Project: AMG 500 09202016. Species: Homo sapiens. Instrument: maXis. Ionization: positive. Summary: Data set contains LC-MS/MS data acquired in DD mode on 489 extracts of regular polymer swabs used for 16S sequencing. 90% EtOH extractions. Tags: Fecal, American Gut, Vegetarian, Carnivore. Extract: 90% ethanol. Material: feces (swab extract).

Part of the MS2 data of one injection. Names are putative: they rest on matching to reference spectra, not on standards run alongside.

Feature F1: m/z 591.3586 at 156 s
87.043	9	C4H7O2+
89.059	83	C4H9O2+ (piece *CCOCCO)
131.069	6	C6H11O3+
133.086	100	C6H13O3+ (piece *CCOCCOCCO)
134.089	4
175.096	4	C8H15O4+
177.112	41	C8H17O4+ (piece *CCOCCOCCOCCO)
221.138	11
265.165	4
309.191	3
547.333	3
591.361	15	C26H55O14+ (precursor)
Assignment: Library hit: HO-PEG13-OH; C26H54O14; [M+H]+; C(COCCOCCOCCOCCOCCOCCOCCOCCOCCOCCO)OCCOCCO.

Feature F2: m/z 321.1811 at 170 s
83.085	19	C6H11+
108.080	43	C7H10N+
109.083	5
122.096	5	C8H12N+ (C9H13NO4 lost)
126.090	33	C7H12NO+ (C10H13NO3 lost)
127.094	4
134.095	3
136.075	52	C8H10NO+ (C9H15NO3 lost)
137.080	5
150.091	70	C9H12NO+ (C8H13NO3 lost)
151.095	5
168.102	100	C9H14NO2+ (C8H11NO2 lost)
169.106	9
178.086	44	C10H12NO2+ (C7H13NO2 lost)
179.089	6
196.097	44	C10H14NO3+ (C7H11NO lost)
197.099	6
233.163	4
275.175	33	C16H23N2O2+ (CH2O2 lost)
276.179	5
293.186	31
294.192	4
303.169	54	C17H23N2O3+ (H2O lost)
304.173	8
321.181	23	C17H25N2O4+ (precursor)
Assignment: Likely formula C17H24N2O4 ([M+H]+, ion C17H25N2O4+).

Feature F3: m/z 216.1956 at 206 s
87.043	6	C4H7O2+ (C8H19N lost)
150.100	3
151.144	3
156.176	16
174.185	100	C10H24NO+ (C2H2O lost)
175.190	4
198.184	9	C12H24NO+ (H2O lost)
216.195	70	C12H26NO2+ (precursor)
Assignment: Likely formula C12H25NO2 ([M+H]+, ion C12H26NO2+). Likely class: Carboxylic acids and derivatives.
Ranked candidates for C12H25NO2 [M+H]+: CCCCCCCCN(CCO)C(C)=O (in silico) (0.20) | other (0.80)

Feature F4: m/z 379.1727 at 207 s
79.053	7
93.070	17	C7H9+
105.068	5
107.084	5	C8H11+
115.091	3
117.072	5
119.084	4	C9H11+
121.066	4
121.100	67	C9H13+
122.103	8
133.098	4
135.078	3
135.116	4	C10H15+
136.117	4
147.080	4
159.118	7
163.148	4	C12H19+
177.127	39	C12H17O+
181.120	8	C9H18NaO2+ (C9H10O5 lost)
197.152	4	C12H21O2+ (C6H7NaO5 lost)
201.127	4
237.148	36	C14H21O3+ (C4H7NaO4 lost)
238.151	9
241.144	8
259.133	8
301.164	24	C15H25O6+ (C3H3NaO lost)
302.163	4
319.150	98	C16H24NaO5+ (C2H4O2 lost)
320.153	23
321.136	4
321.170	10
355.192	4
359.746	4
361.284	6
377.230	5
379.173	100	C18H28NaO7+ (precursor)
Assignment: Likely formula C18H28O7 ([M+Na]+, ion C18H28NaO7+).

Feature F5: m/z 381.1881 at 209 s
79.054	2	C6H7+
93.069	2	C7H9+
95.085	1	C7H11+
107.083	1
109.102	1
119.085	2	C9H11+
121.101	6	C9H13+
133.101	1	C10H13+
161.133	3
162.135	1
163.075	1
177.123	1
179.144	2
201.125	2	C12H18NaO+ (C6H12O6 lost)
237.146	1
239.163	2	C14H23O3+ (C4H7NaO4 lost)
259.133	1
261.146	2	C14H22NaO3+ (C4H8O4 lost)
263.128	1
299.182	1
319.150	2	C16H24NaO5+ (C2H6O2 lost)
321.165	23	C16H26NaO5+ (C2H4O2 lost)
322.172	3
323.147	6
361.284	2
362.296	1
379.170	4
379.305	2
381.189	100	C18H30NaO7+ (precursor)
Assignment: Likely formula C18H30O7 ([M+Na]+, ion C18H30NaO7+).

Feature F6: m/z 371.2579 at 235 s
81.070	5	C6H9+
105.070	11
107.085	8	C8H11+
117.069	6	C9H9+
119.084	15	C9H11+
121.100	6	C9H13+
129.070	6	C10H9+
131.084	5
133.101	7	C10H13+
143.085	6	C11H11+
145.101	25	C11H13+
146.103	4
147.116	61	C11H15+
148.119	8
155.086	5
157.101	7	C12H13+
159.115	14	C12H15+
161.131	10	C12H17+
165.126	5	C11H17O+
171.119	5
173.132	5	C13H17+ (C11H18O3 lost)
183.118	5
185.132	5	C14H17+ (C10H18O3 lost)
197.135	9
199.148	18	C15H19+ (C9H16O3 lost)
201.166	5
211.149	8
213.164	11	C16H21+ (C8H14O3 lost)
243.140	4
307.242	12
325.252	100	C23H33O+ (CH2O2 lost)
326.255	34
335.237	11
353.246	32	C24H33O2+ (H2O lost)
354.250	9
371.258	69	C24H35O3+ (precursor)
Assignment: The ion is C24H35O3+.
Ranked candidates for C24H34O3 [M+H]+: CC(CCC(=O)O)C1CCC2C3C=CC4C=CCCC4(C)C3CC(=O)C12C (in silico) (0.10) | 3-Oxo-5beta-chola-8(14),11-dien-24-oic Acid, CC(CCC(=O)O)C1CCC2=C3CCC4CC(=O)CCC4(C)C3C=CC21C (0.04) | other (0.86)

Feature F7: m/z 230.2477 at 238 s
85.100	3	C6H13+ (C8H19NO lost)
86.105	1
184.205	1	C12H26N+ (C2H6O lost)
202.216	16	C12H28NO+ (C2H4 lost)
203.215	1
212.199	6
212.236	3	C14H30N+ (H2O lost)
213.166	1
213.195	1
213.247	1
230.248	100	C14H32NO+ (precursor)
Assignment: Likely formula C14H31NO ([M+H]+, ion C14H32NO+).

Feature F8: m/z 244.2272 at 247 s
85.100	6	C6H13+ (C8H17NO2 lost)
87.044	9	C4H7O2+ (C10H23N lost)
123.113	4
125.097	3
183.172	5
184.206	16	C12H26N+ (C2H4O2 lost)
202.216	87	C12H28NO+ (C2H2O lost)
203.222	4
226.213	11
227.201	3
244.227	100	C14H30NO2+ (precursor)
Assignment: Likely formula C14H29NO2 ([M+H]+, ion C14H30NO2+).
Ranked candidates for C14H29NO2 [M+H]+: CCCCCCCCCCN(CCO)C(C)=O (in silico) (0.21) | other (0.79)

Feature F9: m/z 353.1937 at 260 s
81.068	3
93.067	1
95.086	8	C7H11+
109.099	2
121.098	1
123.085	1
133.087	1
149.130	1
151.147	5	C11H19+
152.151	1
212.173	1
233.151	3
291.197	4
292.161	1
293.173	25	C17H25O4+ (H5NaO2 lost)
294.177	5
313.178	1
331.192	2
351.177	2
351.216	13
353.193	100	C17H30NaO6+ (precursor)
Assignment: Likely formula C17H30O6 ([M+Na]+, ion C17H30NaO6+).
Ranked candidates for C17H30O6 [M+Na]+: (3,7-diacetyloxy-2,8-dimethylnonan-5-yl) acetate, CC(=O)OC(CC(OC(C)=O)C(C)C)CC(OC(C)=O)C(C)C (0.11) | 2,2-bis(acetyloxymethyl)nonyl acetate, CCCCCCCC(COC(C)=O)(COC(C)=O)COC(C)=O (0.11) | other (0.78)

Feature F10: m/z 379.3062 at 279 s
85.100	24	C6H13+
89.059	91	C4H9O2+
90.062	10
93.066	3
107.069	10	C4H11O3+
109.102	3
133.086	100	C6H13O3+
134.089	16
135.087	4
141.162	3
142.164	3
151.096	12	C6H15O4+
165.130	4
177.112	30	C8H17O4+
195.123	12
196.126	4
239.148	71	C10H23O6+ (C10H20 lost)
240.151	6
319.188	11
359.240	5
377.084	3
379.302	9	C20H43O6+ (precursor)
Assignment: Likely formula C20H42O6 ([M+H]+, ion C20H43O6+).
Ranked candidates for C20H42O6 [M+H]+: 2-[2-[2-[2-(2-decoxyethoxy)ethoxy]ethoxy]ethoxy]ethanol, CCCCCCCCCCOCCOCCOCCOCCOCCO (0.43) | CCCCCCCCC(C)OCCOCCOCCOCCOCCO (0.17) | CCCCCCC(C)CCOCCOCCOCCOCCOCCO (0.04) | other (0.36)

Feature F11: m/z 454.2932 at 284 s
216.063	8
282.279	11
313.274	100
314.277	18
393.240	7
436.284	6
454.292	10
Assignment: LPE 16:0, C21H44NO7P, [M+H]+; lysophosphatidylethanolamine by its class-specific fragments. Branching and the place of the chain on the backbone are not determined.

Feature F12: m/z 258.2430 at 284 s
90.055	2	C3H8NO2+ (C12H24 lost)
212.238	1
230.248	26	C14H32NO+ (CO lost)
231.250	4
240.232	11	C15H30NO+ (H2O lost)
241.233	2
258.242	100	C15H32NO2+ (precursor)
Assignment: Likely formula C15H31NO2 ([M+H]+, ion C15H32NO2+).

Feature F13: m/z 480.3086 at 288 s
81.069	4
83.082	5
87.045	4
107.083	3
109.105	3
119.087	4
137.130	3
147.115	4	C11H15+
165.088	12
191.107	3
219.080	3
225.184	4
227.196	4
257.066	3
339.289	100
340.293	6
341.295	4
425.351	4
426.344	4
450.168	5
451.174	5
Assignment: lysophosphatidylethanolamine; LPE 18:1; C23H46NO7P; [M+H]+.

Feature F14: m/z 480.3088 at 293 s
97.100	6	C7H13+
98.982	4
165.089	6	C10H13O2+
199.165	4
216.062	10	C5H15NO6P+
308.295	12
309.301	4
339.290	100
340.292	9
419.258	5
420.258	3
443.355	4
462.297	6
480.303	11	C23H47NO7P+ (precursor)
Assignment: lysophosphatidylethanolamine; LPE 18:1; C23H46NO7P; [M+H]+.

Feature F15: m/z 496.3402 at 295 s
86.095	16	C5H12N+
98.984	3
104.106	50	C5H14NO+
125.000	19	C2H6O4P+
184.073	89	C5H15NO4P+
185.076	3
258.111	3
478.329	7
496.340	100	C24H51NO7P+ (precursor)
Assignment: Lipid: LPC 16:0 (C24H50NO7P, [M+H]+).

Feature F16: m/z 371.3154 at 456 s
83.048	11
101.059	42	C5H9O2+
111.044	32	C6H7O2+
113.132	4
129.054	100	C6H9O3+
130.057	5
147.064	63	C6H11O4+
148.068	4
Assignment: [M+H]+ of C22H42O4. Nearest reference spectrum Di(2-ethylhexyl) adipate, CCCCC(CC)COC(=O)CCCCC(=O)OCC(CC)CCCC; the fit is partial, so an isomer is as likely.

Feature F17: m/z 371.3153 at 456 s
83.048	5
101.059	29	C5H9O2+
111.043	25	C6H7O2+
113.131	5
129.054	100	C6H9O3+
130.057	8
147.064	63	C6H11O4+
148.068	4
241.180	3
Assignment: C22H42O4, [M+H]+: Di(2-ethylhexyl) adipate or an isomer (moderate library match). CCCCC(CC)COC(=O)CCCCC(=O)OCC(CC)CCCC

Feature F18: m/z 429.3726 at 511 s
83.084	5
107.086	3
109.103	4
133.101	3
135.081	4
135.119	4
137.094	3
149.094	9	C10H13O+
163.110	22	C11H15O+
164.117	3
165.090	94	C10H13O2+
166.093	8
167.069	3
175.111	7	C12H15O+
177.089	11	C11H13O2+
177.128	3
189.122	3
191.105	13	C12H15O2+
203.110	3
205.121	19	C13H17O2+
219.141	6
289.218	8
303.232	3
359.293	5	C24H39O2+ (C5H10 lost)
373.316	3
411.360	5	C29H47O+ (H2O lost)
427.392	3
429.372	100	C29H49O2+ (precursor)
Assignment: The ion is C29H49O2+. Likely class: Prenol lipids.
Ranked candidates for C29H48O2 [M+H]+: Cc1c(C)c2c(c(C)c1O)CCC(C)(C=CCC(C)CCCC(C)CCCC(C)C)O2 (0.26) | other (0.74)

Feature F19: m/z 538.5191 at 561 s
252.270	9
264.268	100
265.272	17
282.278	11	C18H36NO+
490.501	5
502.499	8
520.509	33
521.514	9
Assignment: Head-group and chain ions give ceramide: Cer 18:1;O2/16:0, C34H67NO3, [M+H]+.

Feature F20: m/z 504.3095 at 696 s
80.057	6
81.064	6
85.100	5	C6H13+
95.082	6
107.085	6	C8H11+
110.018	6
126.043	5
128.065	5
133.098	9
146.079	6
157.063	4
173.134	7
187.147	8	C14H19+
191.182	6
256.239	7
259.837	5
269.227	9
322.010	3
323.145	8
330.295	4
361.269	19
362.284	10
363.289	100
364.294	12
365.301	9
394.803	5
424.384	5
447.286	7	C23H44O6P+ (C2H3NO lost)
485.296	4
501.359	5
Assignment: Fragments are those of a lysophosphatidylethanolamine. Mass fits LPE 20:3, C25H46NO7P, as [M+H]+. The chain is known only by its carbons and double bonds.

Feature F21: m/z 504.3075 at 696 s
81.067	21
89.059	7
91.056	8
93.068	31
95.084	10
139.053	12	C11H7+
143.085	7	C11H11+
145.098	7
147.082	8
153.063	6
161.133	11
170.106	8
175.150	9
176.977	7
177.119	11
181.050	7
186.088	8	C5H17NO4P+
193.120	12
271.239	8
289.253	10
320.846	7
329.197	9
330.272	6
347.298	8
361.272	38	C23H37O3+ (C2H10NO4P lost)
363.289	100
364.278	8
365.293	7
370.099	6
371.921	8
413.734	7
460.281	8	C23H43NO6P+ (C2H4O lost)
470.839	11
501.346	7
502.287	12
502.327	10
Assignment: Level 3: LPE 20:3 | C25H46NO7P | [M+H]+.
